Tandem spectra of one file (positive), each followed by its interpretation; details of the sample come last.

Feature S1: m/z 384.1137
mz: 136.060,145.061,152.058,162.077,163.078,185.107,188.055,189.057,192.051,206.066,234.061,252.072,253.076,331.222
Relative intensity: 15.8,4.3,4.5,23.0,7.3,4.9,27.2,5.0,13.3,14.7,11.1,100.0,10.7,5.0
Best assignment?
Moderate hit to S-N6-succinyladenosine, O=C(O)CC(Nc1ncnc2c1ncn2C1OC(CO)C(O)C1O)C(=O)O; C14H17N5O8 as [M+H]+. The formula is firmer than the structure. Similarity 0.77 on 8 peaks. Elutes at 0.6 min.
Annotated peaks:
  136.060: C4H10NO4+
  162.077: C7H8N5+
  252.072: C9H10N5O4+ (C5H8O4 lost)

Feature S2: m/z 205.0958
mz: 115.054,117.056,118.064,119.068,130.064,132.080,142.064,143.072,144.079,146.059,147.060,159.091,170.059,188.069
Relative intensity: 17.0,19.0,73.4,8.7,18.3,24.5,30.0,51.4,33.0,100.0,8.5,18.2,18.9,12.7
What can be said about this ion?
Neutral formula C11H12N2O2 ([M+H]+); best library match Tryptophan, SMILES C(c1c[nH]c2ccccc12)C(N)C(=O)O. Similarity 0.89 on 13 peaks. Elutes at 0.7 min.
Annotated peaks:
  115.054: C9H7+ (C2H6N2O2 lost)
  118.064: C8H8N+ (C3H5NO2 lost)
  130.064: C9H8N+ indolylmethyl (quinolinium)
  132.080: C9H10N+ (C2H3NO2 lost)
  142.064: C10H8N+ (CH5NO2 lost)
  144.079: C10H10N+ (CH3NO2 lost)
  146.059: C9H8NO+ (C2H5NO lost)
  159.091: C10H11N2+ tryptophan immonium
  170.059: C11H8NO+ (H2O + NH3 lost)
  188.069: C11H10NO2+ (NH3 lost)

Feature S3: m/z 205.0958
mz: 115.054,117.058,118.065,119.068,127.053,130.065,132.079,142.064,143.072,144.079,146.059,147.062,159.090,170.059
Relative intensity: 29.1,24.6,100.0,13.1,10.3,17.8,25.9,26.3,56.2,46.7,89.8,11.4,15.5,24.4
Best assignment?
[M+H]+ of Tryptophan (C11H12N2O2); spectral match. OC(=O)C(N)Cc1c[nH]c2ccccc12. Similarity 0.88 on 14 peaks. Elutes at 0.7 min.
Annotated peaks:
  115.054: C9H7+ (C2H6N2O2 lost)
  118.065: C8H8N+ (C3H5NO2 lost)
  127.053: C10H7+ (CH6N2O2 lost)
  130.065: C9H8N+ indolylmethyl (quinolinium)
  132.079: C9H10N+ (C2H3NO2 lost)
  142.064: C10H8N+ (CH5NO2 lost)
  144.079: C10H10N+ (CH3NO2 lost)
  146.059: C9H8NO+ (C2H5NO lost)
  159.090: C10H11N2+ tryptophan immonium
  170.059: C11H8NO+ (H2O + NH3 lost)

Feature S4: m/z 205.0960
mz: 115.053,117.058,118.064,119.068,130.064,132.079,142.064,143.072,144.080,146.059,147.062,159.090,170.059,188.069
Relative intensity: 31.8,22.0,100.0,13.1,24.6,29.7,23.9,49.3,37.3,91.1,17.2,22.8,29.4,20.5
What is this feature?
Level 2: Tryptophan | C11H12N2O2 | [M+H]+ | c1[nH]c2ccccc2c1CC(N)C(=O)O. (Indoles and derivatives). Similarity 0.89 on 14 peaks. Elutes at 0.8 min.
Annotated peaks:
  115.053: C9H7+ (C2H6N2O2 lost)
  118.064: C8H8N+ (C3H5NO2 lost)
  130.064: C9H8N+ indolylmethyl (quinolinium)
  132.079: C9H10N+ (C2H3NO2 lost)
  142.064: C10H8N+ (CH5NO2 lost)
  144.080: C10H10N+ (CH3NO2 lost)
  146.059: C9H8NO+ (C2H5NO lost)
  159.090: C10H11N2+ tryptophan immonium
  170.059: C11H8NO+ (H2O + NH3 lost)
  188.069: C11H10NO2+ (NH3 lost)

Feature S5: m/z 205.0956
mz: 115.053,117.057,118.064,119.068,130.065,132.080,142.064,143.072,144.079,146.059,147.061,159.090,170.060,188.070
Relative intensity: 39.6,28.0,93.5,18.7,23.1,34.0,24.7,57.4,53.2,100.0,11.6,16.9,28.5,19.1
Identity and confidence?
Neutral formula C11H12N2O2 ([M+H]+); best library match Tryptophan, SMILES c1cccc2[nH]cc(CC(N)C(=O)O)c12. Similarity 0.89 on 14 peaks. Elutes at 0.8 min.
Annotated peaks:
  115.053: C9H7+ (C2H6N2O2 lost)
  118.064: C8H8N+ (C3H5NO2 lost)
  130.065: C9H8N+ indolylmethyl (quinolinium)
  132.080: C9H10N+ (C2H3NO2 lost)
  142.064: C10H8N+ (CH5NO2 lost)
  144.079: C10H10N+ (CH3NO2 lost)
  146.059: C9H8NO+ (C2H5NO lost)
  159.090: C10H11N2+ tryptophan immonium
  170.060: C11H8NO+ (H2O + NH3 lost)
  188.070: C11H10NO2+ (NH3 lost)

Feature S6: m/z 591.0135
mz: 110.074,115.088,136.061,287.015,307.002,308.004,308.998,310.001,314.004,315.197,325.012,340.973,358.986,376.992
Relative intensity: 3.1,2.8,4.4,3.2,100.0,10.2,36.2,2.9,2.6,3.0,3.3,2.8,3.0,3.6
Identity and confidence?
Ion formula C20H18Cl2N8NaO4S2+; adduct and structure open. Class: Benzene and substituted derivatives. Confidence 0.97. Elutes at 3.5 min.

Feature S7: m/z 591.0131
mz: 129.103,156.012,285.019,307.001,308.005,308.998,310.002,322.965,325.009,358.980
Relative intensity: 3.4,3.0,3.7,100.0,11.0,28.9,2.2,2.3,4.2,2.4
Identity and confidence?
Ion formula C20H18Cl2N8NaO4S2+; adduct and structure open. Class: Benzene and substituted derivatives. Confidence 0.97. Elutes at 3.5 min.

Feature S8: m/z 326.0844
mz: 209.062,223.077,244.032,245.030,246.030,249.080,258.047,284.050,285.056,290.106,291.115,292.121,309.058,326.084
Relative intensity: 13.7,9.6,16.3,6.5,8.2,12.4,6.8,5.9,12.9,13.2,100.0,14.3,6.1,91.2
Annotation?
Formula C18H13ClFN3, ion [M+H]+. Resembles Midazolam (Cc1ncc2n1-c1ccc(Cl)cc1C(c1ccccc1F)=NC2) but not peak for peak; possibly an isomer. Elutes at 5.0 min.
Annotated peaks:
  244.032: C14H8ClFN+ (C4H6N2 lost)
  249.080: C16H10FN2+ (C2H4ClN lost)
  258.047: C15H10ClFN+ (C3H4N2 lost)
  290.106: C18H13FN3+ (HCl lost)
  309.058: C18H11ClFN2+ (NH3 lost)
  326.084: C18H14ClFN3+ precursor

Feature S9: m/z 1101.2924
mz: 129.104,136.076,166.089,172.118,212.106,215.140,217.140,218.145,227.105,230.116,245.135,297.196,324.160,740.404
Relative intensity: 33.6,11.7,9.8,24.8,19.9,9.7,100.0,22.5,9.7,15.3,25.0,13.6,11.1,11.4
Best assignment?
Unknown. Elutes at 5.3 min.

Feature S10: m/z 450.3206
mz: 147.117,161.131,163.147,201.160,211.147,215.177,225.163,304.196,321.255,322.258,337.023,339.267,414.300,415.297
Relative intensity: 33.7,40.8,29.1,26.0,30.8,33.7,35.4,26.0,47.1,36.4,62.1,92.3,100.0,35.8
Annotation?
glycodeoxycholic acid, CC(CCC(=O)NCC(=O)O)C1CCC2C3CCC4CC(O)CCC4(C)C3CC(O)C12C or a close isomer (C26H43NO5, [M+H]+). Class: Steroids and steroid derivatives. Confidence 0.97. Elutes at 7.2 min.
Chance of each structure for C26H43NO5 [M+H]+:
  glycodeoxycholic acid, CC(CCC(=O)NCC(=O)O)C1CCC2C3CCC4CC(O)CCC4(C)C3CC(O)C12C 0.48
  Glycoursodeoxycholic acid, CC(CCC(=O)NCC(=O)O)C1CCC2C3C(O)CC4CC(O)CCC4(C)C3CCC12C 0.06
  Glycohyodeoxycholic acid, CC(CCC(=O)NCC(=O)O)C1CCC2C3CC(O)C4CC(O)CCC4(C)C3CCC12C 0.04
  none of these 0.42
Annotated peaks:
  147.117: C11H15+
  161.131: C12H17+
  163.147: C12H19+
  211.147: C16H19+
  215.177: C16H23+
  225.163: C17H21+
  321.255: C24H33+ (C2H11NO5 lost)
  322.258: C16H36NO5+ (C10H8 lost)
  339.267: C24H35O+ (C2H9NO4 lost)
  414.300: C26H40NO3+ (2 H2O lost)

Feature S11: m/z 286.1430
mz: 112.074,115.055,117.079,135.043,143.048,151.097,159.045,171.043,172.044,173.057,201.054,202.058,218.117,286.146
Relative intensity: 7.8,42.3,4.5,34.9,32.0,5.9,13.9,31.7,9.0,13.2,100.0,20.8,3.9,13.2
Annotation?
Formula C17H19NO3, ion [M+H]+. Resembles Piperine (C1CCCCN1C(=O)C=CC=Cc1ccc2c(c1)OCO2) but not peak for peak; possibly an isomer. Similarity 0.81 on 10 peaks. Elutes at 7.3 min.
Annotated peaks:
  112.074: C6H10NO+ (C11H10O2 lost)
  115.055: C9H7+ (C8H13NO3 lost)
  135.043: C8H7O2+ (C9H13NO lost)
  143.048: C10H7O+ (C7H13NO2 lost)
  159.045: C10H7O2+ (C7H13NO lost)
  171.043: C11H7O2+ (C6H13NO lost)
  201.054: C12H9O3+ (C5H11N lost)
  218.117: C13H16NO2+ (C4H4O lost)
  286.146: C17H20NO3+ precursor

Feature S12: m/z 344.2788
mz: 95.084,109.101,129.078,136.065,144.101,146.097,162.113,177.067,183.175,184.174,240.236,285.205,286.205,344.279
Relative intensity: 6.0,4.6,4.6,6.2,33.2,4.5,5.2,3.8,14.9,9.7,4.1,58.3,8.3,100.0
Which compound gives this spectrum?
Ion formula C19H38NO4+; adduct and structure open. Class: Fatty Acyls. Confidence 0.99. Elutes at 7.5 min.
Annotated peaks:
  95.084: C7H11+
  109.101: C8H13+
  144.101: C7H14NO2+
  146.097: C10H12N+ (C9H26O4 lost)
  162.113: C7H16NO3+ (C12H22O lost)
  183.175: C12H23O+ (C7H15NO3 lost)
  285.205: C16H29O4+ (C3H9N lost)
  344.279: C19H38NO4+ precursor

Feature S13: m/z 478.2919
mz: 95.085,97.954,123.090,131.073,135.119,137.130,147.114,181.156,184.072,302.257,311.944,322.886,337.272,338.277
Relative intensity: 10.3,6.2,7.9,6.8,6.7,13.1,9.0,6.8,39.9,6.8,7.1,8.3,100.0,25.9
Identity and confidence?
Ion formula C23H45NO7P+; adduct and structure open. Class: Glycerophospholipids. Confidence 0.97. Elutes at 8.3 min.
Annotated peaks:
  95.085: C7H11+
  184.072: C5H15NO4P+
  337.272: C21H37O3+ (C2H8NO4P lost)

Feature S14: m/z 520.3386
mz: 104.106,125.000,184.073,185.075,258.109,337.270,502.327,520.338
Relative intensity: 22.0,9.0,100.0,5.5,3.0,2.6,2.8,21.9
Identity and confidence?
[M+H]+ of LPC 18:2, C26H50NO7P (rule-based lipid annotation). Elutes at 8.5 min.
Annotated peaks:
  104.106: C5H14NO+
  125.000: C2H6O4P+
  184.073: C5H15NO4P+
  520.338: C26H51NO7P+ precursor

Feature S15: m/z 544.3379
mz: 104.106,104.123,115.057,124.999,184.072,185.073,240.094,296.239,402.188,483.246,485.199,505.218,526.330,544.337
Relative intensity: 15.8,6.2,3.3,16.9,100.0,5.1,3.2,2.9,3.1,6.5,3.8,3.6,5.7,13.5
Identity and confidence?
[M+H]+ of LPC 20:4, C28H50NO7P (rule-based lipid annotation). Elutes at 8.5 min.
Annotated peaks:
  104.106: C5H14NO+
  124.999: C2H6O4P+
  184.072: C5H15NO4P+
  526.330: C28H49NO6P+ (H2O lost)
  544.337: C28H51NO7P+ precursor

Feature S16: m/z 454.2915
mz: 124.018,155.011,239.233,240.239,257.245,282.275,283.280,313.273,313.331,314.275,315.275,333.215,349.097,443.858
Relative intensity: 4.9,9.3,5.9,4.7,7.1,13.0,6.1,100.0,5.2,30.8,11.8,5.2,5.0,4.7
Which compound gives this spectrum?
lysophosphatidylethanolamine; LPE 16:0; C21H44NO7P; [M+H]+. Branching and the place of the chain on the backbone are not determined. Elutes at 8.6 min.
Annotated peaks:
  155.011: C3H8O5P+
  257.245: C16H33O2+ (C5H12NO5P lost)
  313.273: C19H37O3+ (C2H8NO4P lost)

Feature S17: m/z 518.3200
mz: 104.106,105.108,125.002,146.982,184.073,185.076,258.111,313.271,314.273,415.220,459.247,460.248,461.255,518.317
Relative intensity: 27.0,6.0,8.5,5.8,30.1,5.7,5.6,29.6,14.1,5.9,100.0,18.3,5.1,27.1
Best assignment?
Lipid LPC 16:0 (C24H50NO7P, [M+Na]+); chains and positions are not fixed. Confidence 0.90. Elutes at 8.7 min.
Annotated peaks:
  104.106: C5H14NO+
  146.982: C2H5NaO4P+
  313.271: C19H37O3+
  415.220: C19H37NaO6P+ (C5H13NO lost)
  459.247: C21H41NaO7P+ (C3H9N lost)
  518.317: C24H50NNaO7P+ precursor

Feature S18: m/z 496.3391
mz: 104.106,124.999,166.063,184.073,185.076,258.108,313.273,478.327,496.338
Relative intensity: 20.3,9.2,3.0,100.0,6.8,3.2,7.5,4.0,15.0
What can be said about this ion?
Lipid: LPC 16:0 (C24H50NO7P, [M+H]+). Elutes at 8.7 min.
Annotated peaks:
  104.106: C5H14NO+
  124.999: C2H6O4P+
  184.073: C5H15NO4P+
  313.273: C19H37O3+ (C5H14NO4P lost)
  496.338: C24H51NO7P+ precursor

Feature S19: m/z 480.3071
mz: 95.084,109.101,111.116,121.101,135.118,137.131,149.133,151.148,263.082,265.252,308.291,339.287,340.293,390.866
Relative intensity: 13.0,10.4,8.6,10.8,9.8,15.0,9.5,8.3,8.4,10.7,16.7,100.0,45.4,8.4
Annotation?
Lipid: LPE 18:1 (C23H46NO7P, [M+H]+). The chain is known only by its carbons and double bonds. Elutes at 8.7 min.
Annotated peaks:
  95.084: C7H11+
  109.101: C8H13+
  111.116: C8H15+
  121.101: C9H13+
  135.118: C10H15+
  149.133: C11H17+
  151.148: C11H19+
  263.082: C14H16O3P+
  265.252: C18H33O+
  339.287: C21H39O3+ (C2H8NO4P lost)

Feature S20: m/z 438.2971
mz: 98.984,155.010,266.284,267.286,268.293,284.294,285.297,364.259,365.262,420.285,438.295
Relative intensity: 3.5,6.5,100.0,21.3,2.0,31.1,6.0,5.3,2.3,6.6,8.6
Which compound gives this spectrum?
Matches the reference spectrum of LPE O-16:1: C21H44NO6P, ion [M+H]+. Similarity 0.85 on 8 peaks. Elutes at 8.9 min.
Annotated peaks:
  98.984: H4O4P+
  155.010: C3H8O5P+
  266.284: C18H36N+ (C3H9O6P lost)
  284.294: C18H38NO+ (C3H7O5P lost)
  364.259: C18H39NO4P+ (C3H6O2 lost)
  420.285: C21H43NO5P+ (H2O lost)
  438.295: C21H45NO6P+ precursor

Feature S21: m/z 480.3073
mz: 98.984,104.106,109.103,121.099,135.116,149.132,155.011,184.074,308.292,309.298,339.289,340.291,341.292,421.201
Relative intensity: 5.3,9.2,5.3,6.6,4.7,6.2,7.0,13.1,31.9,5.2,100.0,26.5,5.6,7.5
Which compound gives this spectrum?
Ion formula C23H47NO7P+; adduct and structure open. Class: Glycerophospholipids. Confidence 1.00. Elutes at 8.9 min.
Annotated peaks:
  98.984: H4O4P+
  104.106: C5H14NO+
  135.116: C10H15+
  149.132: C11H17+
  308.292: C20H38NO+ (C3H9O6P lost)
  339.289: C21H39O3+ (C2H8NO4P lost)

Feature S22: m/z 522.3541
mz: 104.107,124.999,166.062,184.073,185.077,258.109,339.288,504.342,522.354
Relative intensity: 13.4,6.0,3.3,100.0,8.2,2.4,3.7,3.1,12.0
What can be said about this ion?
[M+H]+ of LPC 18:1, C26H52NO7P (rule-based lipid annotation). Elutes at 8.9 min.
Annotated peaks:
  104.107: C5H14NO+
  124.999: C2H6O4P+
  184.073: C5H15NO4P+
  522.354: C26H53NO7P+ precursor

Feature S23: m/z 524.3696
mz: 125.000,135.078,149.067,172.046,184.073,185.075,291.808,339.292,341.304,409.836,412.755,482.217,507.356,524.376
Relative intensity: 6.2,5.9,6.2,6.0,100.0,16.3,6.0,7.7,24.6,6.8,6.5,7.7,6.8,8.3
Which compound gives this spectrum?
Ion formula C26H55NO7P+; adduct and structure open. Class: Glycerophospholipids. Confidence 0.99. Elutes at 9.3 min.
Annotated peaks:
  125.000: C2H6O4P+
  184.073: C5H15NO4P+
  341.304: C21H41O3+ (C5H14NO4P lost)

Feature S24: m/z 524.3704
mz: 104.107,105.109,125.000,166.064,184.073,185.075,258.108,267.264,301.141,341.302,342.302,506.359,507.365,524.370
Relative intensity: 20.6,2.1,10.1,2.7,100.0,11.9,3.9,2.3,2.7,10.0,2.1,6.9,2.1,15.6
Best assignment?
Level 3: LPC 18:0 | C26H54NO7P | [M+H]+. Elutes at 9.4 min.
Annotated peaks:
  104.107: C5H14NO+
  125.000: C2H6O4P+
  184.073: C5H15NO4P+
  341.302: C21H41O3+ (C5H14NO4P lost)
  506.359: C26H53NO6P+ (H2O lost)
  524.370: C26H55NO7P+ precursor

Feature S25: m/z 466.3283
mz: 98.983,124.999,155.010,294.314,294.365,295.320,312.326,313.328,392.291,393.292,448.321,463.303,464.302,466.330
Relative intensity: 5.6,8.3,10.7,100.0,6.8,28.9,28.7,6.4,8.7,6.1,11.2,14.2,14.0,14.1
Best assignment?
C23H49NO6P+; most likely C23H48NO6P as [M+H]+. No structure assigned. Class: Glycerophospholipids. Confidence 0.91. Elutes at 9.6 min.
Chance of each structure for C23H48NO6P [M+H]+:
  CCCCCCCCC=CCCCCCCCCNCCOP(=O)(O)OCC(O)CO (in silico) 0.09
  none of these 0.91
Annotated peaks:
  98.983: H4O4P+
  124.999: C2H6O4P+
  155.010: C3H8O5P+
  294.314: C20H40N+ (C3H9O6P lost)
  312.326: C20H42NO+ (C3H7O5P lost)
  392.291: C20H43NO4P+ (C3H6O2 lost)
  448.321: C23H47NO5P+ (H2O lost)
  466.330: C23H49NO6P+ precursor

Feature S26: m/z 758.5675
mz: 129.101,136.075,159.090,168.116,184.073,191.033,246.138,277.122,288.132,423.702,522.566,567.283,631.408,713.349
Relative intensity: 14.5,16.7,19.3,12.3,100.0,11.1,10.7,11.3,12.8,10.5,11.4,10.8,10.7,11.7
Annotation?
[M+H]+ of PC 34:2, C42H80NO8P (rule-based lipid annotation). Only the total of carbons and double bonds is known. Elutes at 9.8 min.
Annotated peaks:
  136.075: C8H10NO+
  184.073: C5H15NO4P+
  191.033: C10H7O4+
  277.122: C19H17O2+

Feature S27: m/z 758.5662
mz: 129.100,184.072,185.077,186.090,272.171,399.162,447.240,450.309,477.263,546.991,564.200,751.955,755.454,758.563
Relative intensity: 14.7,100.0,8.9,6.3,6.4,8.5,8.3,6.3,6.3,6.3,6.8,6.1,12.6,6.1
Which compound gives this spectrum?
Lipid: PC 34:2 (C42H80NO8P, [M+H]+). Elutes at 10.0 min.
Annotated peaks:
  184.072: C5H15NO4P+
  186.090: C12H12NO+
  477.263: C23H42O8P+
  758.563: C42H81NO8P+ precursor

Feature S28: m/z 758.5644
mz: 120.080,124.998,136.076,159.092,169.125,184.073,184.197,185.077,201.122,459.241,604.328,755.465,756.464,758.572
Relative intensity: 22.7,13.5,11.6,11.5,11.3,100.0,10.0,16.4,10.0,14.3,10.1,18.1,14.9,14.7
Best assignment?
Fragments are those of a phosphatidylcholine. Mass fits PC 34:2, C42H80NO8P, as [M+H]+. Only the total of carbons and double bonds is known. Elutes at 10.0 min.
Annotated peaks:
  136.076: C8H10NO+
  184.073: C5H15NO4P+
  758.572: C42H81NO8P+ precursor

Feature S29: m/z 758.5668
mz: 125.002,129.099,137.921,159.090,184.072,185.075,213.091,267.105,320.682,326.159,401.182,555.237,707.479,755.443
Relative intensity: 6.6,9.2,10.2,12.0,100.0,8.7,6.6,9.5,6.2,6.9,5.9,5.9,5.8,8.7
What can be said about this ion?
Lipid: PC 34:2 (C42H80NO8P, [M+H]+). Elutes at 10.1 min.
Annotated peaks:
  184.072: C5H15NO4P+
  213.091: C14H13O2+

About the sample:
Source: Homo sapiens
MS platform: maXis
Preparation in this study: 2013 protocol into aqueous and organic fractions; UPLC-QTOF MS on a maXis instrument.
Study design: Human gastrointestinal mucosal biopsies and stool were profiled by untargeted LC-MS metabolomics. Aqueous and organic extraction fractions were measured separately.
Method: aqueous extract, maXis
Material: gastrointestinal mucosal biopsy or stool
Study: Human dataset
